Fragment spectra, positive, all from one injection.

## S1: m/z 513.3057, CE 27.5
s [above 40% of base peak]: m/z 69.0341 [C4H5O+] / 85.0288 [C4H5O2+] / 105.0701 [C8H9+] / 107.0857 [C8H11+] / 109.1013 [C8H13+] / 147.1166 [C11H15+] / 269.2255 / 297.2204 / 477.2836 [C27H41O7+ (2 H2O lost)] / 495.2943 [C27H43O8+ (H2O lost)]
Result: Likely formula C27H44O9 ([M+H]+, ion C27H45O9+). Likely class: Steroids and steroid derivatives.

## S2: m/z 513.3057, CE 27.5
s [above 40% of base peak]: m/z 69.0341 [C4H5O+] / 85.0288 [C4H5O2+] / 105.0701 [C8H9+] / 107.0857 [C8H11+] / 109.1013 [C8H13+] / 147.1166 [C11H15+] / 269.2255 / 297.2204 / 477.2836 [C27H41O7+ (2 H2O lost)] / 495.2943 [C27H43O8+ (H2O lost)]
Result: Likely formula C27H44O9 ([M+H]+, ion C27H45O9+). Likely class: Steroids and steroid derivatives.

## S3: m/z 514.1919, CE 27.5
s [above 40% of base peak]: m/z 181.0493 [C9H9O4+]
m [10-40%]: m/z 69.0342 [C4H5O+] / 73.0290 [C3H5O2+] / 85.0289 [C4H5O2+] / 95.0858 [C7H11+] / 137.0596 [C8H9O2+] / 185.1533 [C11H21O2+] / 203.1639 [C11H23O3+]
w [below 10%]: m/z 97.0288 [C5H5O2+] / 109.1014 [C8H13+]
Result: Likely formula C23H28O12 ([M+NH4]+, ion C23H32NO12+).
Structure candidates for C23H28O12 [M+NH4]+, most likely first: COc1cc(CO)ccc1OC1OC(COC(=O)c2cc(OC)c(O)c(OC)c2)C(O)C(O)C1O (0.44) | COc1cc(C(=O)OCC2OC(Oc3ccc(CCO)cc3O)C(O)C(O)C2O)cc(OC)c1O (0.07) | COc1cc(C(=O)OCC2OC(Oc3cc(CCO)ccc3O)C(O)C(O)C2O)cc(OC)c1O (0.06) | COc1cc(C(=O)OCC2OC(OCCc3ccc(O)c(O)c3)C(O)C(O)C2O)cc(OC)c1O (0.04) | other (0.39)

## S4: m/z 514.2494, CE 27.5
s [above 40% of base peak]: m/z 107.0858 [C8H11+] / 153.0908 [C9H13O2+] / 171.1013 [C9H15O3+] / 203.1275 [C10H19O4+]
m [10-40%]: m/z 67.0549 [C5H7+] / 69.0342 [C4H5O+] / 79.0548 [C6H7+] / 81.0704 [C6H9+] / 85.0289 [C4H5O2+] / 111.0443 [C6H7O2+]
Result: Likely formula C21H36O13 ([M+NH4]+, ion C21H40NO13+).

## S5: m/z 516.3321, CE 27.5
s [above 40% of base peak]: m/z 113.0599 [C6H9O2+]
m [10-40%]: m/z 67.0549 [C5H7+] / 69.0340 [C4H5O+] / 71.0497 [C4H7O+] / 81.0704 [C6H9+] / 85.0655 [C5H9O+] / 95.0494 [C6H7O+] / 145.0857 [C7H13O3+] / 355.2239
w [below 10%]: m/z 105.0701 [C8H9+]
Result: Composition C30H46NO6+; not identified further.

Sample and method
Study organism: Crataegus pinnatifida
Acquired on: Q Exactive
Project: Reference metabolome of Crataegus pinnatifida, several tissues, redundant spectra removed
